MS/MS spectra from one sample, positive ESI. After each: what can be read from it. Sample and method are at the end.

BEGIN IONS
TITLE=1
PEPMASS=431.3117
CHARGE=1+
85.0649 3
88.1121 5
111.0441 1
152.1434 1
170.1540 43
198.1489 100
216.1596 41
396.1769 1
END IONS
Tentative composition C22H43N2O6+. RT = 348 s.
Assigned peaks: 88.1121 C5H14N+; 170.1540 C10H20NO+; 198.1489 C11H20NO2+; 216.1596 C11H22NO3+

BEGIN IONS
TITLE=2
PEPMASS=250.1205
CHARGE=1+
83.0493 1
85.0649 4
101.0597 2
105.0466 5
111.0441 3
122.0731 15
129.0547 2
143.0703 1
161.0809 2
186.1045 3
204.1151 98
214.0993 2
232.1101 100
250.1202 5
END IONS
Ion C11H21ClNO3+, likely [M+H]+ of C11H20ClNO3; structure open. Class: Fatty Acyls. RT = 349 s.
Ranked candidates for C11H20ClNO3 [M+H]+: O=C(O)CCCCC(=O)NCCCCCCl (in silico), p=0.21; none of these, p=0.79
Assigned peaks: 105.0466 C5H10Cl+; 122.0731 C5H13ClN+; 204.1151 C10H19ClNO+ loss of CH2O2; 232.1101 C11H19ClNO2+ loss of H2O; 250.1202 C11H21ClNO3+ (precursor)

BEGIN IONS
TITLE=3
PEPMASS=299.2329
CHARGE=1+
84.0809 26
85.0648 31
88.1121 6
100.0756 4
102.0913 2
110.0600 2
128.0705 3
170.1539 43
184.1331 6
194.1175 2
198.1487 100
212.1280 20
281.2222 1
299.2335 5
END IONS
Ion C16H31N2O3+, likely [M+H]+ of C16H30N2O3; structure open. RT = 354 s.
Assigned peaks: 84.0809 C5H10N+; 85.0648 C5H9O+; 88.1121 C5H14N+; 170.1539 C10H20NO+; 184.1331 C10H18NO2+; 198.1487 C11H20NO2+; 212.1280 C11H18NO3+ loss of C5H13N; 299.2335 C16H31N2O3+ (precursor)

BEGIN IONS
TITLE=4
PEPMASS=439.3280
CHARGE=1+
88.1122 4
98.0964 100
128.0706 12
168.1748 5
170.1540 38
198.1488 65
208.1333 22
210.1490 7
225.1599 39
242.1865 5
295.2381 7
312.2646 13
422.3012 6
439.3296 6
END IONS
The ion is C23H43N4O4+. RT = 355 s.
Assigned peaks: 88.1122 C5H14N+; 98.0964 C6H12N+; 128.0706 C6H10NO2+; 168.1748 C11H22N+; 170.1540 C10H20NO+; 198.1488 C11H20NO2+; 208.1333 C12H18NO2+; 210.1490 C12H20NO2+; 225.1599 C12H21N2O2+; 242.1865 C12H24N3O2+; 295.2381 C17H31N2O2+; 312.2646 C17H34N3O2+; 422.3012 C23H40N3O4+ loss of NH3; 439.3296 C23H43N4O4+ (precursor)

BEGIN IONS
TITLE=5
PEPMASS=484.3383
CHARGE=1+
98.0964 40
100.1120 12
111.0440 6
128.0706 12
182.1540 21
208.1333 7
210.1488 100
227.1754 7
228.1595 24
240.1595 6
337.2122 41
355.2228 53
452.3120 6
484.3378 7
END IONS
Tentative composition C25H46N3O6+. RT = 355 s.
Assigned peaks: 98.0964 C6H12N+; 100.1120 C6H14N+; 111.0440 C6H7O2+; 128.0706 C6H10NO2+; 182.1540 C11H20NO+; 208.1333 C12H18NO2+; 210.1488 C12H20NO2+; 227.1754 C12H23N2O2+; 228.1595 C12H22NO3+; 240.1595 C13H22NO3+; 337.2122 C18H29N2O4+; 355.2228 C18H31N2O5+; 452.3120 C24H42N3O5+ loss of CH4O; 484.3378 C25H46N3O6+ (precursor)

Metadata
Source given for the study: environmental samples
MS platform: Q Exactive
Study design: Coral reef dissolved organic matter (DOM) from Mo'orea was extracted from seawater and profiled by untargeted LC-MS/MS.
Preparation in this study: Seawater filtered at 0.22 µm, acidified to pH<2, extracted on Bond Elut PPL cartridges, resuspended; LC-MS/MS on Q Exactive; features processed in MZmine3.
Method: Q Exactive LC-MS/MS, PPL extract
Setting: coral reef, Mo'orea
Material: seawater DOM (PPL extract)
Study: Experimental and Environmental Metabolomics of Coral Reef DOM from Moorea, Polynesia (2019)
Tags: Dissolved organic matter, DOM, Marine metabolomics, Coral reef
